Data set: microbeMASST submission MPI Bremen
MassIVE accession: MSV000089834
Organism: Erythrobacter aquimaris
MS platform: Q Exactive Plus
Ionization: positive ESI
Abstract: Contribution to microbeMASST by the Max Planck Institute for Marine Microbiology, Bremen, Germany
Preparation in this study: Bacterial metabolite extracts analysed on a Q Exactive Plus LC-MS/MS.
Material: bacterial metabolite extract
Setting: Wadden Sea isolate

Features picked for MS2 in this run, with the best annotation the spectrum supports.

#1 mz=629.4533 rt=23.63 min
57.070, Intensität 15 <C4H9+>
349.141, Intensität 2
387.194, Intensität 3
405.204, Intensität 6 <C26H29O4+>
415.261, Intensität 11 <C29H35O2+>
429.239, Intensität 5
443.257, Intensität 26 <C30H35O3+>
461.266, Intensität 7 <C30H37O4+>
471.323, Intensität 30 <C33H43O2+>
485.301, Intensität 3
499.319, Intensität 55 <C34H43O3+>
516.321, Intensität 2
517.329, Intensität 12 <C34H45O4+>
525.372, Intensität 2
526.379, Intensität 10
527.386, Intensität 90 <C37H51O2+>
527.467, Intensität 3
555.380, Intensität 36 <C38H51O3+>
573.392, Intensität 6 <C38H53O4+>
583.450, Intensität 11 <C41H59O2+>
611.442, Intensität 100 <C42H59O3+>
ID: Formula C42H60O4 ([M+H]+), rings plus double bonds: 13. No structure assigned.

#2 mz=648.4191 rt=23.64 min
58.066, Intensität 24 <C3H8N+>
67.055, Intensität 21 <C5H7+>
69.070, Intensität 7 <C5H9+>
81.070, Intensität 12 <C6H9+>
83.086, Intensität 11 <C6H11+>
95.086, Intensität 17 <C7H11+>
97.101, Intensität 8 <C7H13+>
109.101, Intensität 55 <C8H13+>
111.117, Intensität 4 <C8H15+>
119.085, Intensität 5 <C9H11+>
121.101, Intensität 6 <C9H13+>
135.116, Intensität 7 <C10H15+>
137.095, Intensität 6 <C9H13O+>
155.009, Intensität 5 <C3H8O5P+>
155.106, Intensität 14 <C9H15O2+>
173.116, Intensität 23 <C9H17O3+>
184.073, Intensität 59 <C5H15NO4P+>
247.241, Intensität 4 <C18H31+>
265.251, Intensität 12 <C18H33O+>
493.386, Intensität 100 <C30H53O5+>
536.335, Intensität 11 <C26H51NO8P+>
648.421, Intensität 6 <C33H63NO9P+ precursor>
ID: Ion C33H63NO9P+, likely [M+H]+ of C33H62NO9P; structure open. (p = 0.92).
Ranked candidates for C33H62NO9P [M+H]+: CCCCCCCCC=CCCCCCCCC(=O)OCC(COP(=O)(O)OCCNC)OC(=O)CCCCCCCC=O (in silico), p=0.15; not listed, p=0.85

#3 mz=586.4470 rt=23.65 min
69.070, Intensität 3
81.070, Intensität 3
83.086, Intensität 3
95.085, Intensität 2
97.101, Intensität 3
121.101, Intensität 3
124.006, Intensität 3
135.116, Intensität 2
150.021, Intensität 10 <C4H8NO3S+>
250.252, Intensität 73 <C17H32N+>
332.224, Intensität 100 <C17H34NO3S+>
ID: Ion formula C33H64NO5S+; adduct and structure open. (p = 0.97).
Ranked candidates: CC(C)CCCCCCCCCC=CC(O)C(CS(=O)(=O)O)NC(=O)C(O)CCCCCCCCCCCC(C)C as [M+H-H2O]+ (in silico), p=0.17; CCCCCCC=CCCCCCCCC(=O)NC(CS(=O)(=O)O)C(O)C=CCCCCCCCCCCCC as [M+H]+, p=0.06; not listed, p=0.77

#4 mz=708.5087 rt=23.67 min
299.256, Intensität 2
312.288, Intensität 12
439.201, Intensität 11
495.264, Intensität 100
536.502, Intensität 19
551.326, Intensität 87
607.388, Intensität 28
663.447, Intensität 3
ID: Not annotated.

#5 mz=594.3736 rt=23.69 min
67.055, Intensität 2
71.086, Intensität 3
86.096, Intensität 4
90.055, Intensität 10 <C3H8NO2+>
97.101, Intensität 2
109.101, Intensität 10 <C8H13+>
173.117, Intensität 3
184.073, Intensität 100 <C5H15NO4P+>
308.259, Intensität 3
319.315, Intensität 2
326.266, Intensität 3
336.237, Intensität 8 <C16H34NO6+>
453.357, Intensität 16 <C27H49O5+>
558.440, Intensität 2
ID: Ion formula C29H57NO9P+; adduct and structure open. (p = 1.00)

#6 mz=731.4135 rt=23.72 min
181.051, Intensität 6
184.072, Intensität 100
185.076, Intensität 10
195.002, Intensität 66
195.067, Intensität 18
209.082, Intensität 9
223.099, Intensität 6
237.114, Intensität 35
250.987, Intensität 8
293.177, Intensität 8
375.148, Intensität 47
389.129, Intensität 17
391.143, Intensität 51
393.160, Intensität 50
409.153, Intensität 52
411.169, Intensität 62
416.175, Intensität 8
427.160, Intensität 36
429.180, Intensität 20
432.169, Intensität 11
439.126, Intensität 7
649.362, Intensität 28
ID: No annotation.

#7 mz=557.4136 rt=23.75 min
70.065, Intensität 17 <C4H8N+>
115.086, Intensität 100 <C5H11N2O+>
116.070, Intensität 8 <C5H10NO2+>
133.096, Intensität 4
141.065, Intensität 3
159.076, Intensität 4
237.147, Intensität 2
237.219, Intensität 3
305.294, Intensität 2
333.289, Intensität 9 <C21H37N2O+>
351.299, Intensität 23 <C21H39N2O2+>
352.282, Intensität 16 <C21H38NO3+>
369.309, Intensität 8
539.401, Intensität 4
557.411, Intensität 5 <C30H57N2O7+ precursor>
ID: Ion C30H57N2O7+, likely [M+H]+ of C30H56N2O7; structure open. (p = 0.99)

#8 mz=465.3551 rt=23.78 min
55.055, Intensität 5 <C4H7+>
57.070, Intensität 7 <C4H9+>
59.050, Intensität 4
67.055, Intensität 43 <C5H7+>
69.070, Intensität 27 <C5H9+>
71.086, Intensität 6 <C5H11+>
81.070, Intensität 33 <C6H9+>
83.086, Intensität 21 <C6H11+>
85.065, Intensität 4 <C5H9O+>
93.070, Intensität 4 <C7H9+>
95.085, Intensität 35 <C7H11+>
97.101, Intensität 17 <C7H13+>
109.101, Intensität 100 <C8H13+>
119.085, Intensität 7 <C9H11+>
121.101, Intensität 17 <C9H13+>
123.117, Intensität 5 <C9H15+>
135.116, Intensität 16 <C10H15+>
149.133, Intensität 4 <C11H17+>
155.105, Intensität 6
173.117, Intensität 8 <C9H17O3+>
318.837, Intensität 4
465.355, Intensität 14 <C28H49O5+ precursor>
ID: Ion C28H49O5+; neutral C28H48O5, RDBE 5; structure open.

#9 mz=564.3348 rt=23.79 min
60.045, Intensität 2
61.094, Intensität 2
67.054, Intensität 2
71.086, Intensität 2
81.070, Intensität 5 <C6H9+>
83.086, Intensität 3
95.085, Intensität 5 <C7H11+>
109.101, Intensität 3
119.885, Intensität 2
160.133, Intensität 23 <C8H18NO2+>
210.184, Intensität 16 <C13H24NO+>
228.195, Intensität 14 <C13H26NO2+>
352.281, Intensität 16
370.293, Intensität 100 <C21H40NO4+>
ID: Ion formula C27H50NO11+; adduct and structure open. (p = 0.98)

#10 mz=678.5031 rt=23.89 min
55.055, Intensität 3
57.070, Intensität 12 <C4H9+>
58.066, Intensität 23 <C3H8N+>
67.055, Intensität 5 <C5H7+>
69.070, Intensität 13 <C5H9+>
71.086, Intensität 12 <C5H11+>
81.070, Intensität 18 <C6H9+>
83.086, Intensität 15 <C6H11+>
85.101, Intensität 8 <C6H13+>
95.086, Intensität 26 <C7H11+>
97.101, Intensität 13 <C7H13+>
109.101, Intensität 15 <C8H13+>
111.117, Intensität 12 <C8H15+>
123.117, Intensität 11 <C9H15+>
125.132, Intensität 5 <C9H17+>
137.132, Intensität 7 <C10H17+>
151.148, Intensität 6 <C11H19+>
184.073, Intensität 54 <C5H15NO4P+>
207.209, Intensität 4 <C15H27+>
225.221, Intensität 3
523.470, Intensität 100 <C33H63O4+>
537.483, Intensität 3
ID: phosphatidylcholine; PC 28:0; C36H72NO8P; [M+H]+. Sum composition; the individual chains are not resolved.

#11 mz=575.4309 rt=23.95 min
55.055, Intensität 26 <C4H7+>
57.070, Intensität 55 <C4H9+>
67.055, Intensität 34 <C5H7+>
69.070, Intensität 83 <C5H9+>
71.086, Intensität 37 <C5H11+>
81.070, Intensität 78 <C6H9+>
83.086, Intensität 78 <C6H11+>
85.101, Intensität 20 <C6H13+>
93.070, Intensität 5 <C7H9+>
95.086, Intensität 100 <C7H11+>
97.101, Intensität 74 <C7H13+>
107.085, Intensität 5 <C8H11+>
109.101, Intensität 86 <C8H13+>
111.117, Intensität 35 <C8H15+>
121.101, Intensität 8 <C9H13+>
123.116, Intensität 50 <C9H15+>
125.132, Intensität 9 <C9H17+>
135.116, Intensität 8 <C10H15+>
137.132, Intensität 22 <C10H17+>
149.131, Intensität 6 <C11H17+>
151.148, Intensität 10 <C11H19+>
165.163, Intensität 7 <C12H21+>
ID: Ion formula C32H63O6S+; adduct and structure open. Another ion of the same compound would help confirm this. (p = 0.93)

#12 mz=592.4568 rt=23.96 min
69.070, Intensität 11 <C5H9+>
81.070, Intensität 17 <C6H9+>
83.086, Intensität 13 <C6H11+>
95.085, Intensität 16 <C7H11+>
97.101, Intensität 12 <C7H13+>
109.101, Intensität 18 <C8H13+>
115.086, Intensität 11
124.006, Intensität 37 <C2H6NO3S+>
184.073, Intensität 26 <C9H12O4+•>
306.208, Intensität 29
320.224, Intensität 36 <C16H34NO3S+>
324.219, Intensität 11 <C15H34NO4S+>
334.239, Intensität 100 <C17H36NO3S+>
338.235, Intensität 15 <C16H36NO4S+>
352.250, Intensität 41 <C17H38NO4S+>
439.202, Intensität 17
451.340, Intensität 12
495.261, Intensität 21
536.334, Intensität 16
540.407, Intensität 11 <C31H58NO4S+>
556.433, Intensität 17
574.445, Intensität 10
ID: Ion C32H66NO6S+, likely [M+H]+ of C32H65NO6S; structure open. (p = 0.90).
Ranked candidates for C32H65NO6S [M+H]+: CC(C)CCCCCCCCCCCC(O)C(CS(=O)(=O)O)NC(=O)C(O)CCCCCCCCCCC(C)C, p=0.23; CCCCCCCCCCCCCCC(O)C(CS(=O)(=O)O)NC(=O)C(O)CCCCCCCCCCCCC, p=0.03; not listed, p=0.74

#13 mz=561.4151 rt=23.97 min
55.055, Intensität 14 <C4H7+>
57.070, Intensität 38 <C4H9+>
66.986, Intensität 31 <H3O2S+>
67.055, Intensität 44 <C5H7+>
69.070, Intensität 90 <C5H9+>
71.086, Intensität 28 <C5H11+>
81.070, Intensität 95 <C6H9+>
83.086, Intensität 59 <C6H11+>
85.101, Intensität 9 <C6H13+>
93.070, Intensität 9 <C7H9+>
95.086, Intensität 100 <C7H11+>
97.101, Intensität 64 <C7H13+>
107.085, Intensität 9 <C8H11+>
109.101, Intensität 81 <C8H13+>
111.117, Intensität 44 <C8H15+>
121.101, Intensität 29 <C9H13+>
123.116, Intensität 43 <C9H15+>
125.132, Intensität 9 <C9H17+>
135.116, Intensität 9 <C10H15+>
137.132, Intensität 9 <C10H17+>
151.148, Intensität 9 <C11H19+>
505.411, Intensität 8
ID: Ion formula C31H61O6S+; adduct and structure open. Another ion of the same compound would help confirm this. (p = 0.92)

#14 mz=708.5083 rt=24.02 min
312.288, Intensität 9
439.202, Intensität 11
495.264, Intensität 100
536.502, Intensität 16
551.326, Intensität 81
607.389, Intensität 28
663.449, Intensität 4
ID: No annotation.

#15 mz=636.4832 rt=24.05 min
69.070, Intensität 6 <C5H9+>
71.086, Intensität 5 <C5H11+>
81.070, Intensität 9 <C6H9+>
83.086, Intensität 9 <C6H11+>
95.086, Intensität 11 <C7H11+>
97.101, Intensität 8 <C7H13+>
109.101, Intensität 8 <C8H13+>
121.100, Intensität 6 <C9H13+>
124.006, Intensität 42 <C2H6NO3S+>
145.060, Intensität 8
152.037, Intensität 6 <C4H10NO3S+>
154.016, Intensität 5 <C3H8NO4S+>
184.072, Intensität 32 <C9H12O4+•>
250.252, Intensität 26 <C17H32N+>
268.261, Intensität 6
332.224, Intensität 93 <C17H34NO3S+>
350.234, Intensität 100 <C17H36NO4S+>
368.245, Intensität 43 <C17H38NO5S+>
495.444, Intensität 13
582.454, Intensität 9 <C34H64NO4S+>
600.462, Intensität 10 <C34H66NO5S+>
618.472, Intensität 6 <C34H68NO6S+>
ID: Formula only (level 4): C34H69NO7S, [M+H]+.

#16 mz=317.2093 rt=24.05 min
95.049, Intensität 19 <C6H7O+>
95.086, Intensität 23 <C7H11+>
105.070, Intensität 28 <C8H9+>
107.085, Intensität 26 <C8H11+>
109.065, Intensität 29 <C7H9O+>
109.101, Intensität 41 <C8H13+>
119.085, Intensität 49 <C9H11+>
121.101, Intensität 34 <C9H13+>
131.086, Intensität 28 <C10H11+>
133.101, Intensität 44 <C10H13+>
135.080, Intensität 33 <C9H11O+>
137.096, Intensität 24 <C9H13O+>
145.100, Intensität 42 <C11H13+>
147.116, Intensität 52 <C11H15+>
157.101, Intensität 26 <C12H13+>
161.095, Intensität 100 <C11H13O+>
161.132, Intensität 31 <C12H17+>
163.111, Intensität 20 <C11H15O+>
171.116, Intensität 93 <C13H15+>
173.132, Intensität 24 <C13H17+>
189.127, Intensität 71 <C13H17O+>
197.132, Intensität 22 <C15H17+>
ID: Ion C20H29O3+, likely [M+H]+ of C20H28O3; structure open. (p = 0.80)

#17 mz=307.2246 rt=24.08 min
69.070, Intensität 4 <C5H9+>
71.086, Intensität 10 <C5H11+>
81.070, Intensität 5 <C6H9+>
93.070, Intensität 4
95.086, Intensität 6 <C7H11+>
97.065, Intensität 2
99.080, Intensität 8 <C6H11O+>
107.085, Intensität 5 <C8H11+>
109.065, Intensität 14 <C7H9O+>
119.085, Intensität 7 <C9H11+>
139.111, Intensität 2
147.117, Intensität 2
165.127, Intensität 100 <C11H17O+>
173.132, Intensität 6 <C13H17+>
177.127, Intensität 7 <C12H17O+>
191.142, Intensität 10 <C13H19O+>
251.046, Intensität 5
251.163, Intensität 21 <C15H23O3+>
261.221, Intensität 14 <C18H29O+>
271.205, Intensität 5 <C19H27O+>
289.215, Intensität 40 <C19H29O2+>
307.226, Intensität 89 <C19H31O3+ precursor>
ID: Ion formula C19H31O3+; adduct and structure open. (p = 1.00)

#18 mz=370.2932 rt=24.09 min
67.895, Intensität 2
71.086, Intensität 4
73.918, Intensität 2
81.070, Intensität 4
99.080, Intensität 10 <C6H11O+>
165.127, Intensität 19 <C11H17O+>
181.157, Intensität 8
261.221, Intensität 13 <C18H29O+>
279.231, Intensität 3
285.998, Intensität 2
289.215, Intensität 44 <C19H29O2+>
307.190, Intensität 4
307.225, Intensität 100 <C19H31O3+>
349.047, Intensität 2
356.159, Intensität 2
ID: Ion formula C21H40NO4+; adduct and structure open. (p = 0.99)

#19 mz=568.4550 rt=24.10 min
62.061, Intensität 2
81.070, Intensität 8 <C6H9+>
90.055, Intensität 4 <C3H8NO2+>
95.085, Intensität 3
102.091, Intensität 8 <C5H12NO+>
123.117, Intensität 30 <C9H15+>
250.252, Intensität 6 <C17H32N+>
311.293, Intensität 19 <C20H39O2+>
326.267, Intensität 3
328.318, Intensität 4
332.223, Intensität 8
368.351, Intensität 100 <C23H46NO2+>
394.365, Intensität 5 <C25H48NO2+>
550.516, Intensität 2
568.455, Intensität 11 <C33H62NO6+ precursor>
ID: Ion C33H62NO6+, likely [M+H]+ of C33H61NO6; structure open. (p = 0.96).
Ranked candidates for C33H61NO6 [M+H]+: CCCCCCCCCCCCCCCCCC(=O)OCCN1C(C)(C)CC(OC(=O)CCC(=O)O)CC1(C)C (in silico), p=0.22; not listed, p=0.78

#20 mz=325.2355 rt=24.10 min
69.070, Intensität 5
71.086, Intensität 21
75.026, Intensität 4
81.070, Intensität 9 <C6H9+>
93.037, Intensität 8
95.086, Intensität 8 <C7H11+>
99.080, Intensität 26 <C6H11O+>
107.085, Intensität 5 <C8H11+>
109.065, Intensität 7 <C7H9O+>
139.111, Intensität 5 <C9H15O+>
163.111, Intensität 5 <C11H15O+>
165.127, Intensität 49 <C11H17O+>
177.127, Intensität 7 <C12H17O+>
181.158, Intensität 20 <C12H21O+>
191.143, Intensität 7 <C13H19O+>
251.163, Intensität 14 <C15H23O3+>
251.235, Intensität 6 <C17H31O+>
261.220, Intensität 27 <C18H29O+>
271.204, Intensität 5 <C19H27O+>
279.230, Intensität 8 <C18H31O2+>
289.215, Intensität 50 <C19H29O2+>
307.225, Intensität 100 <C19H31O3+>
ID: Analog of FA 18:2;O; mass difference +27.9949, +CO. Formula C19H32O4, [M+H]+. Treat the relationship as a lead only.

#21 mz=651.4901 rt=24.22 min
60.045, Intensität 15 <C2H6NO+>
81.070, Intensität 9 <C6H9+>
83.086, Intensität 8 <C6H11+>
88.039, Intensität 8 <C3H6NO2+>
95.085, Intensität 12 <C7H11+>
106.050, Intensität 37 <C3H8NO3+>
109.101, Intensität 10 <C8H13+>
115.086, Intensität 11 <C5H11N2O+>
121.101, Intensität 9 <C9H13+>
123.116, Intensität 6 <C9H15+>
135.116, Intensität 7 <C10H15+>
145.060, Intensität 100 <C5H9N2O3+>
149.132, Intensität 7 <C11H17+>
163.070, Intensität 7 <C5H11N2O4+>
184.073, Intensität 16 <C9H12O4+•>
249.220, Intensität 59 <C17H29O+>
278.247, Intensität 94 <C18H32NO+>
296.257, Intensität 19 <C18H34NO2+>
306.241, Intensität 28 <C19H32NO2+>
324.254, Intensität 8 <C19H34NO3+>
393.273, Intensität 29 <C22H37N2O4+>
411.284, Intensität 15 <C22H39N2O5+>
ID: Ion C37H67N2O7+, likely [M+H]+ of C37H66N2O7; structure open. (p = 0.91)

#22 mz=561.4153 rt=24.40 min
55.055, Intensität 14 <C4H7+>
57.070, Intensität 33 <C4H9+>
67.055, Intensität 26 <C5H7+>
67.895, Intensität 11
69.070, Intensität 70 <C5H9+>
71.086, Intensität 21 <C5H11+>
81.070, Intensität 52 <C6H9+>
83.086, Intensität 70 <C6H11+>
85.101, Intensität 7 <C6H13+>
93.070, Intensität 6 <C7H9+>
95.086, Intensität 100 <C7H11+>
97.101, Intensität 50 <C7H13+>
109.101, Intensität 62 <C8H13+>
111.117, Intensität 25 <C8H15+>
121.101, Intensität 13 <C9H13+>
123.116, Intensität 36 <C9H15+>
135.116, Intensität 10 <C10H15+>
137.133, Intensität 20 <C10H17+>
151.147, Intensität 10 <C11H19+>
324.796, Intensität 5
524.663, Intensität 6
ID: Ion formula C31H61O6S+; adduct and structure open. Another ion of the same compound would help confirm this. (p = 0.94)

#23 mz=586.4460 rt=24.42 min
69.070, Intensität 3
81.070, Intensität 2
83.086, Intensität 3
95.086, Intensität 2
97.101, Intensität 3
121.101, Intensität 2
124.006, Intensität 4 <C2H6NO3S+>
135.116, Intensität 2
150.021, Intensität 11 <C4H8NO3S+>
250.252, Intensität 75 <C17H32N+>
332.224, Intensität 100 <C17H34NO3S+>
ID: Ion formula C33H64NO5S+; adduct and structure open. Likely class: Fatty Acyls. (p = 0.97).
Ranked candidates: CC(C)CCCCCCCCCC=CC(O)C(CS(=O)(=O)O)NC(=O)C(O)CCCCCCCCCCCC(C)C as [M+H-H2O]+ (in silico), p=0.17; CCCCCCC=CCCCCCCCC(=O)NC(CS(=O)(=O)O)C(O)C=CCCCCCCCCCCCC as [M+H]+, p=0.06; not listed, p=0.77

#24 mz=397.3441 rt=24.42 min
57.070, Intensität 34 <C4H9+>
67.055, Intensität 8 <C5H7+>
69.070, Intensität 24 <C5H9+>
71.050, Intensität 100 <C4H7O+>
71.086, Intensität 33 <C5H11+>
81.070, Intensität 34 <C6H9+>
83.086, Intensität 25 <C6H11+>
85.101, Intensität 13 <C6H13+>
95.085, Intensität 38 <C7H11+>
97.101, Intensität 17 <C7H13+>
99.044, Intensität 86
109.101, Intensität 29 <C8H13+>
111.117, Intensität 13 <C8H15+>
123.117, Intensität 22 <C9H15+>
137.132, Intensität 15 <C10H17+>
151.148, Intensität 5 <C11H19+>
159.116, Intensität 10 <C12H15+>
267.210, Intensität 10 <C20H27+>
271.241, Intensität 24 <C20H31+>
353.267, Intensität 22
379.334, Intensität 36 <C28H43+>
397.345, Intensität 87 <C28H45O+ precursor>
ID: Ion formula C28H45O+; adduct and structure open. Likely class: Steroids and steroid derivatives. (p = 1.00)

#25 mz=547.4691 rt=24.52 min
55.055, Intensität 24 <C4H7+>
57.070, Intensität 28 <C4H9+>
67.055, Intensität 61 <C5H7+>
69.070, Intensität 67 <C5H9+>
71.086, Intensität 16 <C5H11+>
79.054, Intensität 14 <C6H7+>
81.070, Intensität 80 <C6H9+>
83.086, Intensität 66 <C6H11+>
85.101, Intensität 17 <C6H13+>
93.070, Intensität 20 <C7H9+>
95.086, Intensität 100 <C7H11+>
97.101, Intensität 57 <C7H13+>
109.101, Intensität 47 <C8H13+>
111.117, Intensität 21 <C8H15+>
121.101, Intensität 55 <C9H13+>
123.117, Intensität 36 <C9H15+>
135.116, Intensität 56 <C10H15+>
137.131, Intensität 24 <C10H17+>
149.132, Intensität 16 <C11H17+>
219.210, Intensität 21 <C16H27+>
237.220, Intensität 24 <C16H29O+>
547.471, Intensität 31 <C35H63O4+ precursor>
ID: Ion C35H63O4+, likely [M+H-H2O]+ of C35H64O5; structure open. (p = 0.95)
